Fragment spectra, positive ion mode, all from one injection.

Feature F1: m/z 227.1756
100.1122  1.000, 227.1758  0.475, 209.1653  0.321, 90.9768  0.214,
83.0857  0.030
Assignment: Composition C12H23N2O2+; not identified further. Confidence 1.00. Eluted at 5.1 min.
Fragment ions: m/z 100.1122 C6H14N+ loss of C6H9NO2 | m/z 209.1653 C12H21N2O+ loss of H2O | m/z 227.1758 precursor

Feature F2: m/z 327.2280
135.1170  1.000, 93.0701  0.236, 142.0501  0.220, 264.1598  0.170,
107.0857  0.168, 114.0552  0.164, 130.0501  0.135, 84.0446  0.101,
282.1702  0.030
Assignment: Composition C17H31N2O4+; not identified further. Confidence 0.99. Eluted at 5.4 min.
Fragment ions: m/z 84.0446 C4H6NO+ | m/z 93.0701 C7H9+ | m/z 107.0857 C8H11+ | m/z 114.0552 C5H8NO2+ | m/z 135.1170 C10H15+ loss of C7H16N2O4 | m/z 264.1598 C15H22NO3+ loss of C2H9NO

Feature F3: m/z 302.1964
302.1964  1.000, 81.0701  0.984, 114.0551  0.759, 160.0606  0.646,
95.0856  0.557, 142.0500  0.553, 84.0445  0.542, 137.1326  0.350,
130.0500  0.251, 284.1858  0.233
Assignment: Likely formula C15H27NO5 ([M+H]+, ion C15H28NO5+). Confidence 0.99. Eluted at 5.2 min.
Possible structures for C15H27NO5 [M+H]+ (probability): CC(C)=CCCC(C)(O)CCNC(CCC(=O)O)C(=O)O (in silico) 0.11 | none of these 0.89
Fragment ions: m/z 81.0701 C6H9+ | m/z 84.0445 C4H6NO+ | m/z 95.0856 C7H11+ | m/z 114.0551 C5H8NO2+ loss of C10H20O3 | m/z 137.1326 C10H17+ loss of C5H11NO5 | m/z 160.0606 C6H10NO4+ loss of C9H18O | m/z 284.1858 C15H26NO4+ loss of H2O | m/z 302.1964 precursor

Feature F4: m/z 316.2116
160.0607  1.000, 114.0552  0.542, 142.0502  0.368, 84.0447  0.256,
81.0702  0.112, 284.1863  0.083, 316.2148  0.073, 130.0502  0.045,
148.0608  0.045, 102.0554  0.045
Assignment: Likely formula C16H29NO5 ([M+H]+, ion C16H30NO5+). Class: Carboxylic acids and derivatives. Confidence 0.96. Eluted at 5.4 min.
Fragment ions: m/z 81.0702 C6H9+ | m/z 84.0447 C4H6NO+ | m/z 102.0554 C4H8NO2+ | m/z 114.0552 C5H8NO2+ | m/z 148.0608 C5H10NO4+ loss of C11H20O | m/z 160.0607 C6H10NO4+ loss of C10H20O | m/z 284.1863 C15H26NO4+ loss of CH4O | m/z 316.2148 precursor

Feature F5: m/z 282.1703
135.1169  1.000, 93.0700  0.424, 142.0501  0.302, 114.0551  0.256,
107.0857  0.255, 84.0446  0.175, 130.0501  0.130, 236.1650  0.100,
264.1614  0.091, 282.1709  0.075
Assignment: Composition C15H24NO4+; not identified further. Confidence 1.00. Eluted at 5.1 min.
Fragment ions: m/z 84.0446 C4H6NO+ loss of C11H18O3 | m/z 93.0700 C7H9+ loss of C8H15NO4 | m/z 107.0857 C8H11+ loss of C7H13NO4 | m/z 114.0551 C5H8NO2+ loss of C10H16O2 | m/z 135.1169 C10H15+ loss of C5H9NO4 | m/z 236.1650 C14H22NO2+ loss of CH2O2 | m/z 282.1709 precursor

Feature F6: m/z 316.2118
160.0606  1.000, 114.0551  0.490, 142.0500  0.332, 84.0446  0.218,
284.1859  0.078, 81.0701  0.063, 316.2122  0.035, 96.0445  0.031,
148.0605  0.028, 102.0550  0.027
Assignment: Likely formula C16H29NO5 ([M+H]+, ion C16H30NO5+). Class: Carboxylic acids and derivatives. Confidence 0.96. Eluted at 5.5 min.
Fragment ions: m/z 81.0701 C6H9+ | m/z 84.0446 C4H6NO+ | m/z 114.0551 C5H8NO2+ | m/z 160.0606 C6H10NO4+ loss of C10H20O | m/z 284.1859 C15H26NO4+ loss of CH4O | m/z 316.2122 precursor

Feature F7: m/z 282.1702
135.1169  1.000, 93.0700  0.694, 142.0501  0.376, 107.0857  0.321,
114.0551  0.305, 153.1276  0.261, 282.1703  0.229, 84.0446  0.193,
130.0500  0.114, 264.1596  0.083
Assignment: Composition C15H24NO4+; not identified further. Confidence 1.00. Eluted at 5.2 min.
Fragment ions: m/z 84.0446 C4H6NO+ loss of C11H18O3 | m/z 93.0700 C7H9+ loss of C8H15NO4 | m/z 107.0857 C8H11+ loss of C7H13NO4 | m/z 114.0551 C5H8NO2+ loss of C10H16O2 | m/z 135.1169 C10H15+ loss of C5H9NO4 | m/z 153.1276 C10H17O+ loss of C5H7NO3 | m/z 264.1596 C15H22NO3+ loss of H2O | m/z 282.1703 precursor

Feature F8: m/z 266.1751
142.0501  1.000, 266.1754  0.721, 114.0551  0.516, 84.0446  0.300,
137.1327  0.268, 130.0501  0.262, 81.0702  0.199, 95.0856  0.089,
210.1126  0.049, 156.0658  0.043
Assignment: Composition C15H24NO3+; not identified further. Confidence 1.00. Eluted at 5.6 min.
Fragment ions: m/z 81.0702 C6H9+ loss of C9H15NO3 | m/z 84.0446 C4H6NO+ loss of C11H18O2 | m/z 95.0856 C7H11+ loss of C8H13NO3 | m/z 114.0551 C5H8NO2+ loss of C10H16O | m/z 137.1327 C10H17+ loss of C5H7NO3 | m/z 156.0658 C7H10NO3+ loss of C8H14 | m/z 210.1126 C11H16NO3+ loss of C4H8 | m/z 266.1754 precursor

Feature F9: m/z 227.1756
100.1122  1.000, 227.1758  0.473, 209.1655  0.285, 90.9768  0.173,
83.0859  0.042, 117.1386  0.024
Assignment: Composition C12H23N2O2+; not identified further. Confidence 1.00. Eluted at 5.3 min.
Fragment ions: m/z 83.0859 C6H11+ loss of C6H12N2O2 | m/z 100.1122 C6H14N+ loss of C6H9NO2 | m/z 209.1655 C12H21N2O+ loss of H2O | m/z 227.1758 precursor

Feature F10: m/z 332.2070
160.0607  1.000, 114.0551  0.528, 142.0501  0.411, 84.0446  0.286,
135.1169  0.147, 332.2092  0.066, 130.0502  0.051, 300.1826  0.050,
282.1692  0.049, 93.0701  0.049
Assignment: Likely formula C16H29NO6 ([M+H]+, ion C16H30NO6+). Class: Carboxylic acids and derivatives. Confidence 0.98. Eluted at 5.2 min.
Fragment ions: m/z 84.0446 C4H6NO+ | m/z 93.0701 C7H9+ | m/z 114.0551 C5H8NO2+ | m/z 135.1169 C10H15+ loss of C6H15NO6 | m/z 160.0607 C6H10NO4+ loss of C10H20O2 | m/z 332.2092 precursor

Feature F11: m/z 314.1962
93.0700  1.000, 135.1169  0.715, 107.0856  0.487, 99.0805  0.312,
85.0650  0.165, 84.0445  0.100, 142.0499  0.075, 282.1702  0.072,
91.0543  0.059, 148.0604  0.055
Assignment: Likely formula C16H27NO5 ([M+H]+, ion C16H28NO5+). Class: Carboxylic acids and derivatives. Confidence 0.90. Eluted at 5.1 min.
Fragment ions: m/z 84.0445 C4H6NO+ | m/z 85.0650 C5H9O+ | m/z 91.0543 C7H7+ | m/z 93.0700 C7H9+ | m/z 99.0805 C6H11O+ | m/z 107.0856 C8H11+ | m/z 135.1169 C10H15+ loss of C6H13NO5 | m/z 148.0604 C5H10NO4+ loss of C11H18O | m/z 282.1702 C15H24NO4+ loss of CH4O

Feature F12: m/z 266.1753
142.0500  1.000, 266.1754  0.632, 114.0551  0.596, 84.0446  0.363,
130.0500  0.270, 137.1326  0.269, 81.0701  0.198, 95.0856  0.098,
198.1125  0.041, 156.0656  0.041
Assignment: Composition C15H24NO3+; not identified further. Confidence 1.00. Eluted at 5.3 min.
Fragment ions: m/z 81.0701 C6H9+ loss of C9H15NO3 | m/z 84.0446 C4H6NO+ loss of C11H18O2 | m/z 95.0856 C7H11+ loss of C8H13NO3 | m/z 114.0551 C5H8NO2+ loss of C10H16O | m/z 137.1326 C10H17+ loss of C5H7NO3 | m/z 156.0656 C7H10NO3+ loss of C8H14 | m/z 198.1125 C10H16NO3+ loss of C5H8 | m/z 266.1754 precursor

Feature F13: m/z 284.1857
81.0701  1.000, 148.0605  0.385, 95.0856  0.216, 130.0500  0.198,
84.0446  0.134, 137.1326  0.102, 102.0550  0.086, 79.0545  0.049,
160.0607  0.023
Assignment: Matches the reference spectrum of N-geranyl-L-glutamic acid. Formula C15H25NO4, ion [M+H]+, structure CC(C)=CCCC(C)=CCNC(CCC(=O)O)C(=O)O. Belongs to Organic acids and derivatives / Carboxylic acids and derivatives. Eluted at 5.6 min.
Fragment ions: m/z 79.0545 C6H7+ | m/z 81.0701 C6H9+ | m/z 84.0446 C4H6NO+ | m/z 95.0856 C7H11+ loss of C8H15NO4 | m/z 102.0550 C4H8NO2+ loss of C11H18O2 | m/z 137.1326 C10H17+ loss of C5H9NO4 | m/z 148.0605 C5H10NO4+ loss of C10H16 | m/z 160.0607 C6H10NO4+ loss of C9H16

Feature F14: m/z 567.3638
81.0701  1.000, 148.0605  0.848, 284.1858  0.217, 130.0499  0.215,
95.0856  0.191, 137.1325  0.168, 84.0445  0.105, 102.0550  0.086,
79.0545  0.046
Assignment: Composition C30H51N2O8+; not identified further. Class: Carboxylic acids and derivatives. Confidence 1.00. Eluted at 5.5 min.
Possible structures for C15H25NO4 [2M+H]+ (probability): N-geranyl-L-glutamic acid, CC(C)=CCCC(C)=CCNC(CCC(=O)O)C(=O)O 0.30 | none of these 0.70
Fragment ions: m/z 79.0545 C6H7+ | m/z 81.0701 C6H9+ | m/z 84.0445 C4H6NO+ | m/z 95.0856 C7H11+ | m/z 102.0550 C4H8NO2+ | m/z 137.1325 C10H17+ | m/z 148.0605 C5H10NO4+ | m/z 284.1858 C15H26NO4+

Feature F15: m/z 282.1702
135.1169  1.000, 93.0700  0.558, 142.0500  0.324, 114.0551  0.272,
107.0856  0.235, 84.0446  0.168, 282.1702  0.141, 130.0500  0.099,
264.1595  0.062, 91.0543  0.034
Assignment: Likely formula C15H23NO4 ([M+H]+, ion C15H24NO4+). Confidence 0.77. Eluted at 4.9 min.
Fragment ions: m/z 84.0446 C4H6NO+ loss of C11H18O3 | m/z 93.0700 C7H9+ loss of C8H15NO4 | m/z 107.0856 C8H11+ loss of C7H13NO4 | m/z 114.0551 C5H8NO2+ loss of C10H16O2 | m/z 135.1169 C10H15+ loss of C5H9NO4 | m/z 264.1595 C15H22NO3+ loss of H2O | m/z 282.1702 precursor

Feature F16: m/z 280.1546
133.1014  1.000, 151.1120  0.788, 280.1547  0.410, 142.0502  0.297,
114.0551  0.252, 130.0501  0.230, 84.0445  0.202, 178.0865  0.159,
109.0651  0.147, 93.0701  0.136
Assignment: Composition C15H22NO4+; not identified further. Confidence 1.00. Eluted at 5.2 min.
Fragment ions: m/z 84.0445 C4H6NO+ loss of C11H16O3 | m/z 93.0701 C7H9+ loss of C8H13NO4 | m/z 109.0651 C7H9O+ loss of C8H13NO3 | m/z 114.0551 C5H8NO2+ loss of C10H14O2 | m/z 133.1014 C10H13+ loss of C5H9NO4 | m/z 151.1120 C10H15O+ loss of C5H7NO3 | m/z 178.0865 C10H12NO2+ loss of C5H10O2 | m/z 280.1547 precursor

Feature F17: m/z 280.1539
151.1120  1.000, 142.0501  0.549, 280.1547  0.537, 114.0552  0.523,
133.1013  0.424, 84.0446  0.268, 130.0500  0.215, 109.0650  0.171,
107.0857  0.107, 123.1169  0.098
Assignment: Composition C15H22NO4+; not identified further. Confidence 1.00. Eluted at 5.4 min.
Fragment ions: m/z 84.0446 C4H6NO+ loss of C11H16O3 | m/z 107.0857 C8H11+ loss of C7H11NO4 | m/z 109.0650 C7H9O+ loss of C8H13NO3 | m/z 114.0552 C5H8NO2+ loss of C10H14O2 | m/z 123.1169 C9H15+ loss of C6H7NO4 | m/z 133.1013 C10H13+ loss of C5H9NO4 | m/z 151.1120 C10H15O+ loss of C5H7NO3 | m/z 280.1547 precursor

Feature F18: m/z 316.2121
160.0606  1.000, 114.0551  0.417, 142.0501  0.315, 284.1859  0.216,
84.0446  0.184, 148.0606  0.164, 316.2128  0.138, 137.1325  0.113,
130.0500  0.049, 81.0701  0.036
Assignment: Likely formula C16H29NO5 ([M+H]+, ion C16H30NO5+). Class: Carboxylic acids and derivatives. Confidence 0.96. Eluted at 4.9 min.
Fragment ions: m/z 84.0446 C4H6NO+ | m/z 114.0551 C5H8NO2+ | m/z 137.1325 C10H17+ loss of C6H13NO5 | m/z 148.0606 C5H10NO4+ loss of C11H20O | m/z 160.0606 C6H10NO4+ loss of C10H20O | m/z 284.1859 C15H26NO4+ loss of CH4O | m/z 316.2128 precursor

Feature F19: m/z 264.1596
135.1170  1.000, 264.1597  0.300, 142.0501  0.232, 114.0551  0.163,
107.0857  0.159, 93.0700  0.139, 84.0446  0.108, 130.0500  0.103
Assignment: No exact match. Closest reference: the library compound, CC1=C(CN2CCCC2C(=O)O)C(C)(C)CC=C1 ([M+H]+ 250.1802), shifted by +13.9793 (+O -H2). Formula C15H21NO3, [M+H]+. Reads as CH2 oxidized to a carbonyl. Treat the relationship as a lead only. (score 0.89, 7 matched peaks). Eluted at 5.4 min.
Fragment ions: m/z 84.0446 C4H6NO+ loss of C11H16O2 | m/z 93.0700 C7H9+ loss of C8H13NO3 | m/z 107.0857 C8H11+ loss of C7H11NO3 | m/z 114.0551 C5H8NO2+ loss of C10H14O | m/z 135.1170 C10H15+ loss of C5H7NO3 | m/z 264.1597 precursor

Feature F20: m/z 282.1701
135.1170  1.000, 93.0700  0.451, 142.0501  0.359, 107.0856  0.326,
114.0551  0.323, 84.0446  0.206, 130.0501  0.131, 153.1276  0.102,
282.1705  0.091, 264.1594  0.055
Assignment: Composition C15H24NO4+; not identified further. Confidence 1.00. Eluted at 5.4 min.
Fragment ions: m/z 84.0446 C4H6NO+ loss of C11H18O3 | m/z 93.0700 C7H9+ loss of C8H15NO4 | m/z 107.0856 C8H11+ loss of C7H13NO4 | m/z 114.0551 C5H8NO2+ loss of C10H16O2 | m/z 135.1170 C10H15+ loss of C5H9NO4 | m/z 153.1276 C10H17O+ loss of C5H7NO3 | m/z 264.1594 C15H22NO3+ loss of H2O | m/z 282.1705 precursor

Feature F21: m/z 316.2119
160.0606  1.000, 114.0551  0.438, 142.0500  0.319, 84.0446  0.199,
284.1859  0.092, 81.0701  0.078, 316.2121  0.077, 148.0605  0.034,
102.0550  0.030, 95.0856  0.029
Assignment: Likely formula C16H29NO5 ([M+H]+, ion C16H30NO5+). Class: Carboxylic acids and derivatives. Confidence 0.96. Eluted at 5.6 min.
Fragment ions: m/z 81.0701 C6H9+ | m/z 84.0446 C4H6NO+ | m/z 114.0551 C5H8NO2+ | m/z 160.0606 C6H10NO4+ loss of C10H20O | m/z 284.1859 C15H26NO4+ loss of CH4O | m/z 316.2121 precursor

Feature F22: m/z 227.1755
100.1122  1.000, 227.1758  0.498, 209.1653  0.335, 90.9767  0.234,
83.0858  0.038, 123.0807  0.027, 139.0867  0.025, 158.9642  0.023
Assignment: Composition C12H23N2O2+; not identified further. Confidence 1.00. Eluted at 5.0 min.
Fragment ions: m/z 100.1122 C6H14N+ loss of C6H9NO2 | m/z 209.1653 C12H21N2O+ loss of H2O | m/z 227.1758 precursor

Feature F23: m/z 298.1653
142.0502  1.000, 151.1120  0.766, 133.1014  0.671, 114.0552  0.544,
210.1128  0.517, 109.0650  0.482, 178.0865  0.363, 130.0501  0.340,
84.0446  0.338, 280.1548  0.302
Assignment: Composition C15H24NO5+; not identified further. Confidence 1.00. Eluted at 5.2 min.
Fragment ions: m/z 84.0446 C4H6NO+ | m/z 109.0650 C7H9O+ loss of C8H15NO4 | m/z 114.0552 C5H8NO2+ loss of C10H16O3 | m/z 133.1014 C10H13+ loss of C5H11NO5 | m/z 151.1120 C10H15O+ loss of C5H9NO4 | m/z 178.0865 C10H12NO2+ loss of C5H12O3 | m/z 210.1128 C11H16NO3+ loss of C4H8O2 | m/z 280.1548 C15H22NO4+ loss of H2O

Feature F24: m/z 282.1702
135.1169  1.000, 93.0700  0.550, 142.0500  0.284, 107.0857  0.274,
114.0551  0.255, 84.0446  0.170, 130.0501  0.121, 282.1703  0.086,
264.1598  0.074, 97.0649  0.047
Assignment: Composition C15H24NO4+; not identified further. Confidence 1.00. Eluted at 5.0 min.
Fragment ions: m/z 84.0446 C4H6NO+ loss of C11H18O3 | m/z 93.0700 C7H9+ loss of C8H15NO4 | m/z 97.0649 C6H9O+ loss of C9H15NO3 | m/z 107.0857 C8H11+ loss of C7H13NO4 | m/z 114.0551 C5H8NO2+ loss of C10H16O2 | m/z 135.1169 C10H15+ loss of C5H9NO4 | m/z 264.1598 C15H22NO3+ loss of H2O | m/z 282.1703 precursor

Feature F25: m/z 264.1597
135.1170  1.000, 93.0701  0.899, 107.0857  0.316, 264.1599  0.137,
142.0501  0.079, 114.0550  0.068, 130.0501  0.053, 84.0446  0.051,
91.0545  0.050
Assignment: Composition C15H22NO3+; not identified further. Confidence 1.00. Eluted at 5.3 min.
Fragment ions: m/z 84.0446 C4H6NO+ loss of C11H16O2 | m/z 91.0545 C7H7+ loss of C8H15NO3 | m/z 93.0701 C7H9+ loss of C8H13NO3 | m/z 107.0857 C8H11+ loss of C7H11NO3 | m/z 114.0550 C5H8NO2+ loss of C10H14O | m/z 135.1170 C10H15+ loss of C5H7NO3 | m/z 264.1599 precursor

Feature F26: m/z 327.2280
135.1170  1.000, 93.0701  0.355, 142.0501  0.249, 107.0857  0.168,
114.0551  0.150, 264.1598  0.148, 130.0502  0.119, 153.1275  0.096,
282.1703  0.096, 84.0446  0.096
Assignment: Composition C17H31N2O4+; not identified further. Confidence 0.99. Eluted at 5.2 min.
Fragment ions: m/z 84.0446 C4H6NO+ | m/z 93.0701 C7H9+ | m/z 107.0857 C8H11+ | m/z 114.0551 C5H8NO2+ | m/z 135.1170 C10H15+ loss of C7H16N2O4 | m/z 153.1275 C10H17O+ loss of C7H14N2O3 | m/z 264.1598 C15H22NO3+ loss of C2H9NO | m/z 282.1703 C15H24NO4+ loss of C2H7N

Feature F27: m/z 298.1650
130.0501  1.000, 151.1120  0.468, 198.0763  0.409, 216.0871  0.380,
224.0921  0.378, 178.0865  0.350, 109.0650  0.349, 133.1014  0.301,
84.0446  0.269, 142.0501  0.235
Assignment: Composition C15H24NO5+; not identified further. Class: Carboxylic acids and derivatives. Confidence 1.00. Eluted at 5.3 min.
Fragment ions: m/z 84.0446 C4H6NO+ | m/z 109.0650 C7H9O+ loss of C8H15NO4 | m/z 133.1014 C10H13+ loss of C5H11NO5 | m/z 151.1120 C10H15O+ loss of C5H9NO4 | m/z 178.0865 C10H12NO2+ loss of C5H12O3 | m/z 198.0763 C9H12NO4+ loss of C6H12O | m/z 216.0871 C9H14NO5+ loss of C6H10 | m/z 224.0921 C11H14NO4+ loss of C4H10O

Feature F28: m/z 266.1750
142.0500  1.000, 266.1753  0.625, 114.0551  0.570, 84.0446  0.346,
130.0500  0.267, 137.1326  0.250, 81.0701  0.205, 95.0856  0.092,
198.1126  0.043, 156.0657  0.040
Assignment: Composition C15H24NO3+; not identified further. Confidence 1.00. Eluted at 5.5 min.
Fragment ions: m/z 81.0701 C6H9+ loss of C9H15NO3 | m/z 84.0446 C4H6NO+ loss of C11H18O2 | m/z 95.0856 C7H11+ loss of C8H13NO3 | m/z 114.0551 C5H8NO2+ loss of C10H16O | m/z 137.1326 C10H17+ loss of C5H7NO3 | m/z 198.1126 C10H16NO3+ loss of C5H8 | m/z 266.1753 precursor

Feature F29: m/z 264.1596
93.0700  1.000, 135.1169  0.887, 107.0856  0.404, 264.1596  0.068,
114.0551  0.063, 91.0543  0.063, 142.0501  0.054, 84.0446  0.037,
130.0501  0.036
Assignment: Composition C15H22NO3+; not identified further. Confidence 1.00. Eluted at 5.1 min.
Fragment ions: m/z 91.0543 C7H7+ loss of C8H15NO3 | m/z 93.0700 C7H9+ loss of C8H13NO3 | m/z 107.0856 C8H11+ loss of C7H11NO3 | m/z 114.0551 C5H8NO2+ loss of C10H14O | m/z 135.1169 C10H15+ loss of C5H7NO3 | m/z 264.1596 precursor

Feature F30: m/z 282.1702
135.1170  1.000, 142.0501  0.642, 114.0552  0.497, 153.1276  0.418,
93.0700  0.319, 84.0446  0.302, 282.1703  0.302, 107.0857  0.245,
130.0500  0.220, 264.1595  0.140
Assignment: Composition C15H24NO4+; not identified further. Confidence 1.00. Eluted at 5.3 min.
Fragment ions: m/z 84.0446 C4H6NO+ loss of C11H18O3 | m/z 93.0700 C7H9+ loss of C8H15NO4 | m/z 107.0857 C8H11+ loss of C7H13NO4 | m/z 114.0552 C5H8NO2+ loss of C10H16O2 | m/z 135.1170 C10H15+ loss of C5H9NO4 | m/z 153.1276 C10H17O+ loss of C5H7NO3 | m/z 264.1595 C15H22NO3+ loss of H2O | m/z 282.1703 precursor

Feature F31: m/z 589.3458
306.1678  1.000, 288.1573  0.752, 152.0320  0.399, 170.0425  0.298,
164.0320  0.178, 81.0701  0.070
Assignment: Composition C30H50N2NaO8+; not identified further. Class: Carboxylic acids and derivatives. Confidence 0.98. Eluted at 5.4 min.
Fragment ions: m/z 81.0701 C6H9+ | m/z 152.0320 C5H7NNaO3+ | m/z 164.0320 C6H7NNaO3+ | m/z 170.0425 C5H9NNaO4+ | m/z 288.1573 C15H23NNaO3+ | m/z 306.1678 C15H25NNaO4+

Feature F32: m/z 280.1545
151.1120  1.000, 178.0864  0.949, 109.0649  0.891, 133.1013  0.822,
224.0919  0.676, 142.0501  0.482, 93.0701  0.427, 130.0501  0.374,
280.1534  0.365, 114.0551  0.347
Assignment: Composition C15H22NO4+; not identified further. Confidence 1.00. Eluted at 5.3 min.
Fragment ions: m/z 93.0701 C7H9+ loss of C8H13NO4 | m/z 109.0649 C7H9O+ loss of C8H13NO3 | m/z 114.0551 C5H8NO2+ loss of C10H14O2 | m/z 133.1013 C10H13+ loss of C5H9NO4 | m/z 151.1120 C10H15O+ loss of C5H7NO3 | m/z 178.0864 C10H12NO2+ loss of C5H10O2 | m/z 224.0919 C11H14NO4+ loss of C4H8 | m/z 280.1534 precursor

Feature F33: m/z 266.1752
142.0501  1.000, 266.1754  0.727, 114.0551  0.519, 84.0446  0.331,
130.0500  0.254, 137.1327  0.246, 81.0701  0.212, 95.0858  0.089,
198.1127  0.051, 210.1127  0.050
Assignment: Composition C15H24NO3+; not identified further. Confidence 1.00. Eluted at 5.4 min.
Fragment ions: m/z 81.0701 C6H9+ loss of C9H15NO3 | m/z 84.0446 C4H6NO+ loss of C11H18O2 | m/z 95.0858 C7H11+ loss of C8H13NO3 | m/z 114.0551 C5H8NO2+ loss of C10H16O | m/z 137.1327 C10H17+ loss of C5H7NO3 | m/z 198.1127 C10H16NO3+ loss of C5H8 | m/z 210.1127 C11H16NO3+ loss of C4H8 | m/z 266.1754 precursor

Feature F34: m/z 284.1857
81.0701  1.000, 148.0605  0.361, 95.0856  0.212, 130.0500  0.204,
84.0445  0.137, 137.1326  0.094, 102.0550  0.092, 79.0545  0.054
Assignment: Level 2: N-geranyl-L-glutamic acid | C15H26NO4 | [M]+ | CC(C)=CCCC(C)=CC[NH2+]C(CCC(=O)O)C(=O)O. Belongs to Organic acids and derivatives > Carboxylic acids and derivatives. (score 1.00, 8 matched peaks). Eluted at 5.5 min.
Fragment ions: m/z 79.0545 C6H7+ | m/z 81.0701 C6H9+ | m/z 84.0445 C4H6NO+ | m/z 95.0856 C7H11+ loss of C8H15NO4 | m/z 102.0550 C4H8NO2+ loss of C11H18O2 | m/z 137.1326 C10H17+ loss of C5H9NO4 | m/z 148.0605 C5H10NO4+ loss of C10H16

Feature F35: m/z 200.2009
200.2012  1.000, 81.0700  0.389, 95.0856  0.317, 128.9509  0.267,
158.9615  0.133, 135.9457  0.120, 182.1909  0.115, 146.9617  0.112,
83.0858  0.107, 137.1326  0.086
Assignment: Composition C12H26NO+; not identified further. Confidence 0.94. Eluted at 5.3 min.
Fragment ions: m/z 81.0700 C6H9+ loss of C6H17NO | m/z 83.0858 C6H11+ loss of C6H15NO | m/z 95.0856 C7H11+ loss of C5H15NO | m/z 137.1326 C10H17+ loss of C2H9NO | m/z 182.1909 C12H24N+ loss of H2O | m/z 200.2012 precursor

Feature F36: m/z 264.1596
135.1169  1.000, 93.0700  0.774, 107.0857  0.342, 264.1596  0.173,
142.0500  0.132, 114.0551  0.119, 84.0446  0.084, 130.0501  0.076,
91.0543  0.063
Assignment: Composition C15H22NO3+; not identified further. Confidence 1.00. Eluted at 5.0 min.
Fragment ions: m/z 84.0446 C4H6NO+ loss of C11H16O2 | m/z 91.0543 C7H7+ loss of C8H15NO3 | m/z 93.0700 C7H9+ loss of C8H13NO3 | m/z 107.0857 C8H11+ loss of C7H11NO3 | m/z 114.0551 C5H8NO2+ loss of C10H14O | m/z 135.1169 C10H15+ loss of C5H7NO3 | m/z 264.1596 precursor

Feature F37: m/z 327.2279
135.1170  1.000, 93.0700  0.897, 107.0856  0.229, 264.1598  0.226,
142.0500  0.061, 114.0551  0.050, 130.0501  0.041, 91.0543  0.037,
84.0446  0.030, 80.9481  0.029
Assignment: Composition C17H31N2O4+; not identified further. Confidence 0.99. Eluted at 5.0 min.
Fragment ions: m/z 93.0700 C7H9+ | m/z 107.0856 C8H11+ | m/z 114.0551 C5H8NO2+ | m/z 135.1170 C10H15+ loss of C7H16N2O4 | m/z 264.1598 C15H22NO3+ loss of C2H9NO

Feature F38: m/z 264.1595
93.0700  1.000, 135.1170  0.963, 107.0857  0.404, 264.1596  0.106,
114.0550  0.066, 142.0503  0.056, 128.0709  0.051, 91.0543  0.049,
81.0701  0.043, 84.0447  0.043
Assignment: Composition C15H22NO3+; not identified further. Confidence 1.00. Eluted at 5.6 min.
Fragment ions: m/z 81.0701 C6H9+ loss of C9H13NO3 | m/z 84.0447 C4H6NO+ loss of C11H16O2 | m/z 91.0543 C7H7+ loss of C8H15NO3 | m/z 93.0700 C7H9+ loss of C8H13NO3 | m/z 107.0857 C8H11+ loss of C7H11NO3 | m/z 114.0550 C5H8NO2+ loss of C10H14O | m/z 128.0709 C6H10NO2+ loss of C9H12O | m/z 135.1170 C10H15+ loss of C5H7NO3 | m/z 264.1596 precursor

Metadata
MS platform: Q Exactive
Study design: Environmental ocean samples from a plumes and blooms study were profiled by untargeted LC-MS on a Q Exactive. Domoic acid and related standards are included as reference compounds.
This injection: material: L-NGG; run type: standard; method: Q Exactive LC-MS
Title: 220420 PlumesBlooms EnvMetabOrbi
Tags: Ocean
MassIVE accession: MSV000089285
